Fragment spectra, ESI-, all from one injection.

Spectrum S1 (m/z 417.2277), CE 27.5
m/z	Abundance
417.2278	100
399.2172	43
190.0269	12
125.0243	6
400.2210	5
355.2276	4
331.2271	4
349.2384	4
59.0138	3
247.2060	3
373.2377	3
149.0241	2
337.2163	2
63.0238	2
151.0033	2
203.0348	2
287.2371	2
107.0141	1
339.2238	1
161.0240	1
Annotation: C24H33O6-; most likely C24H34O6 as [M-H]-. No structure assigned.
Fragment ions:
m/z 417.2278 precursor
m/z 399.2172 C24H31O5- (loss of H2O)
m/z 373.2377 C23H33O4- (loss of CO2)
m/z 355.2276 C23H31O3- (loss of CH2O3)
m/z 331.2271 C21H31O3- (loss of C3H2O3)
m/z 190.0269 C10H6O4-•
m/z 149.0241 C8H5O3-
m/z 125.0243 C6H5O3-
m/z 63.0238 C5H3-
m/z 59.0138 C2H3O2-
Possible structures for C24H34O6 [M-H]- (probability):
O=C(O)CCCCCCCCCCCCCCc1cc(=O)c2c(O)cc(O)cc2o1 (in silico): 0.19
O=C(O)CCCCC=CCC=CCCCCCCCC(=O)c1c(O)cc(O)cc1O (in silico): 0.03
other: 0.78

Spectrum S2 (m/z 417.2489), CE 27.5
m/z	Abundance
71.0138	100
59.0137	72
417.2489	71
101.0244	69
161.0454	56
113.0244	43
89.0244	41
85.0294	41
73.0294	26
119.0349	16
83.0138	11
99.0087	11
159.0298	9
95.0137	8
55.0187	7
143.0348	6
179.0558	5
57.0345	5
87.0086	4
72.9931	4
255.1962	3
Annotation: C21H37O8-; most likely C21H38O8 as [M-H]-. No structure assigned. Class: Prenol lipids.
Fragment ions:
m/z 417.2489 precursor
m/z 179.0558 C6H11O6-
m/z 161.0454 C6H9O5-
m/z 159.0298 C6H7O5-
m/z 143.0348 C6H7O4-
m/z 119.0349 C4H7O4-
m/z 113.0244 C5H5O3-
m/z 101.0244 C4H5O3-
m/z 99.0087 C4H3O3-
m/z 95.0137 C5H3O2-
m/z 89.0244 C3H5O3-
m/z 87.0086 C3H3O3-
m/z 85.0294 C4H5O2-
m/z 83.0138 C4H3O2-
m/z 73.0294 C3H5O2-
m/z 71.0138 C3H3O2-
m/z 59.0137 C2H3O2-
m/z 57.0345 C3H5O-
m/z 55.0187 C3H3O-

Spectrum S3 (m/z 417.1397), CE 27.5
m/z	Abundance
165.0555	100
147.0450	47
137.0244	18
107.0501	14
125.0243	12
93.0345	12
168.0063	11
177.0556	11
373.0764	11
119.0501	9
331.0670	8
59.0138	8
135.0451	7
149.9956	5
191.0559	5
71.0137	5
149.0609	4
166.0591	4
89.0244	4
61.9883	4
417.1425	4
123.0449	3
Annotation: C18H25O11-; most likely C18H26O11 as [M-H]-. No structure assigned.
Fragment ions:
m/z 417.1425 precursor
m/z 331.0670 C13H15O10- (loss of C5H10O)
m/z 191.0559 C7H11O6-
m/z 177.0556 C10H9O3-
m/z 168.0063 C7H4O5-•
m/z 165.0555 C9H9O3-
m/z 149.0609 C9H9O2-
m/z 147.0450 C9H7O2-
m/z 137.0244 C7H5O3-
m/z 135.0451 C8H7O2-
m/z 125.0243 C6H5O3-
m/z 119.0501 C8H7O-
m/z 107.0501 C7H7O-
m/z 93.0345 C6H5O-
m/z 71.0137 C3H3O2-
m/z 59.0138 C2H3O2-

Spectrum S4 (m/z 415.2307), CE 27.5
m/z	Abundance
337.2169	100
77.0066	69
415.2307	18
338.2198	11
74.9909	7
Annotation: Composition C25H35O3S-; not identified further.
Fragment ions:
m/z 415.2307 precursor
m/z 337.2169 C23H29O2- (loss of C2H6OS)
m/z 77.0066 C2H5OS-
m/z 74.9909 C2H3OS-

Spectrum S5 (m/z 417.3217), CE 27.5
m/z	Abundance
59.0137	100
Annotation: Composition C23H45O6-; not identified further.
Fragment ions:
m/z 59.0137 C2H3O2-

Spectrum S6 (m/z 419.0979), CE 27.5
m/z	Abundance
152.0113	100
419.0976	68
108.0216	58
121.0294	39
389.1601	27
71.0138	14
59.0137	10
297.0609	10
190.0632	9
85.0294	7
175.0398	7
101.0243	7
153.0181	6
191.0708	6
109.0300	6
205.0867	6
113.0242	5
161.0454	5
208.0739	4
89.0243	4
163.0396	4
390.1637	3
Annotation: C20H19O10-; most likely C20H20O10 as [M-H]-. No structure assigned.
Fragment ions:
m/z 419.0976 precursor
m/z 297.0609 C13H13O8-
m/z 205.0867 C12H13O3-
m/z 191.0708 C11H11O3-
m/z 175.0398 C10H7O3-
m/z 161.0454 C6H9O5-
m/z 152.0113 C7H4O4-•
m/z 121.0294 C7H5O2-
m/z 113.0242 C5H5O3-
m/z 109.0300 C6H5O2-
m/z 108.0216 C6H4O2-•
m/z 101.0243 C4H5O3-
m/z 89.0243 C3H5O3-
m/z 85.0294 C4H5O2-
m/z 71.0138 C3H3O2-
m/z 59.0137 C2H3O2-
Possible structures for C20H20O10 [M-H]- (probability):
O=C(OCC1OC(Oc2ccc(O)c(C(=O)O)c2)C(O)C(O)C1O)c1ccccc1: 0.47
other: 0.53

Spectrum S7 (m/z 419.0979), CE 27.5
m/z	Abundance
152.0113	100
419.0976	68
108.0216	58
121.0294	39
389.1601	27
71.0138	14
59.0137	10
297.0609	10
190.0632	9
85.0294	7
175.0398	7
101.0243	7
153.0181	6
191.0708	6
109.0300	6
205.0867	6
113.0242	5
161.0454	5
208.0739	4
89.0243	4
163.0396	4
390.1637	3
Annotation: C20H19O10-; most likely C20H20O10 as [M-H]-. No structure assigned.
Fragment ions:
m/z 419.0976 precursor
m/z 297.0609 C13H13O8-
m/z 205.0867 C12H13O3-
m/z 191.0708 C11H11O3-
m/z 175.0398 C10H7O3-
m/z 161.0454 C6H9O5-
m/z 152.0113 C7H4O4-•
m/z 121.0294 C7H5O2-
m/z 113.0242 C5H5O3-
m/z 109.0300 C6H5O2-
m/z 108.0216 C6H4O2-•
m/z 101.0243 C4H5O3-
m/z 89.0243 C3H5O3-
m/z 85.0294 C4H5O2-
m/z 71.0138 C3H3O2-
m/z 59.0137 C2H3O2-
Possible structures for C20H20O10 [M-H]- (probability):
O=C(OCC1OC(Oc2ccc(O)c(C(=O)O)c2)C(O)C(O)C1O)c1ccccc1: 0.47
other: 0.53

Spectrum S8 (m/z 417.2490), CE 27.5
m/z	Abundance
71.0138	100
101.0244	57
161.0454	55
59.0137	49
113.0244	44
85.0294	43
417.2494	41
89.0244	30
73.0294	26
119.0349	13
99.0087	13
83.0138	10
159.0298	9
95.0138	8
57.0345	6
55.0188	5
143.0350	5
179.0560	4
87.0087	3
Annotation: C21H37O8-; most likely C21H38O8 as [M-H]-. No structure assigned. Class: Prenol lipids.
Fragment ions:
m/z 417.2494 precursor
m/z 161.0454 C6H9O5-
m/z 159.0298 C6H7O5-
m/z 143.0350 C6H7O4-
m/z 119.0349 C4H7O4-
m/z 113.0244 C5H5O3-
m/z 101.0244 C4H5O3-
m/z 99.0087 C4H3O3-
m/z 95.0138 C5H3O2-
m/z 89.0244 C3H5O3-
m/z 85.0294 C4H5O2-
m/z 83.0138 C4H3O2-
m/z 73.0294 C3H5O2-
m/z 71.0138 C3H3O2-
m/z 59.0137 C2H3O2-
m/z 57.0345 C3H5O-
m/z 55.0188 C3H3O-

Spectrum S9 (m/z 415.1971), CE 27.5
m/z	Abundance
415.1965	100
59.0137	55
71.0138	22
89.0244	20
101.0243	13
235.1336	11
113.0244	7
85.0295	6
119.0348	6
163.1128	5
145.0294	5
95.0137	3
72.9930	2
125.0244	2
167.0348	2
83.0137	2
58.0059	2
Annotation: C20H31O9-; most likely C20H32O9 as [M-H]-. No structure assigned.
Fragment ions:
m/z 415.1965 precursor
m/z 235.1336 C14H19O3-
m/z 163.1128 C11H15O-
m/z 145.0294 C9H5O2-
m/z 119.0348 C4H7O4-
m/z 113.0244 C5H5O3-
m/z 101.0243 C4H5O3-
m/z 95.0137 C5H3O2-
m/z 89.0244 C3H5O3-
m/z 85.0295 C4H5O2-
m/z 71.0138 C3H3O2-
m/z 59.0137 C2H3O2-

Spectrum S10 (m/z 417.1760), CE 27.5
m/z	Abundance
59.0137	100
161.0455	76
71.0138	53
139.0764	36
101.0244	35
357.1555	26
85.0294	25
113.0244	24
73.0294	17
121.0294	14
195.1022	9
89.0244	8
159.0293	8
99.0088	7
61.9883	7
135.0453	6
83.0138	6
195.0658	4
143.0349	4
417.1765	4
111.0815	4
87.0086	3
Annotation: Composition C19H29O10-; not identified further.
Fragment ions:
m/z 417.1765 precursor
m/z 357.1555 C17H25O8- (loss of C2H4O2)
m/z 195.1022 C11H15O3-
m/z 195.0658 C10H11O4-
m/z 161.0455 C6H9O5-
m/z 159.0293 C6H7O5-
m/z 139.0764 C8H11O2-
m/z 135.0453 C8H7O2-
m/z 121.0294 C7H5O2-
m/z 113.0244 C5H5O3-
m/z 101.0244 C4H5O3-
m/z 99.0088 C4H3O3-
m/z 89.0244 C3H5O3-
m/z 85.0294 C4H5O2-
m/z 83.0138 C4H3O2-
m/z 73.0294 C3H5O2-
m/z 71.0138 C3H3O2-
m/z 59.0137 C2H3O2-

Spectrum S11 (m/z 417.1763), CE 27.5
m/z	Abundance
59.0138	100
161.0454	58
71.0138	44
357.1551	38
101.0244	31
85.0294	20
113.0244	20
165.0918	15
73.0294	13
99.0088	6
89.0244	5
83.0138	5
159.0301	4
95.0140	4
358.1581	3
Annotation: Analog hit: 2-(6-hydroxy-2,6-dimethylocta-2,7-dienoxy)-6-(hydroxymethyl)oxane-3,4,5-triol | C=CC(C)(O)CCC=C(C)COC1OC(CO)C(O)C(O)C1O | [M-H]- | delta +86.0004 | +C3H2O3. (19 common, 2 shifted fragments) That gives C19H30O10 ([M-H]-). The link is tentative.
Fragment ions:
m/z 161.0454 C6H9O5-
m/z 159.0301 C6H7O5-
m/z 113.0244 C5H5O3-
m/z 101.0244 C4H5O3-
m/z 99.0088 C4H3O3-
m/z 95.0140 C5H3O2-
m/z 89.0244 C3H5O3-
m/z 85.0294 C4H5O2-
m/z 83.0138 C4H3O2-
m/z 73.0294 C3H5O2-
m/z 71.0138 C3H3O2-
m/z 59.0138 C2H3O2-

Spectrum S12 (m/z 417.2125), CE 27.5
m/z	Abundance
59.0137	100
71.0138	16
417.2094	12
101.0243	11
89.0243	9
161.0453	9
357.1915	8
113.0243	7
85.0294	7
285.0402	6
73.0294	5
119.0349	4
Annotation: C20H33O9-; most likely C20H34O9 as [M-H]-. No structure assigned.
Fragment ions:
m/z 417.2094 precursor
m/z 357.1915 C18H29O7- (loss of C2H4O2)
m/z 161.0453 C6H9O5-
m/z 119.0349 C4H7O4-
m/z 113.0243 C5H5O3-
m/z 101.0243 C4H5O3-
m/z 89.0243 C3H5O3-
m/z 85.0294 C4H5O2-
m/z 73.0294 C3H5O2-
m/z 71.0138 C3H3O2-
m/z 59.0137 C2H3O2-

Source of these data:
Study organism: Salix chienii
Instrument: Q Exactive
Project: Reference metabolome of Salix chienii, several tissues, redundant spectra removed
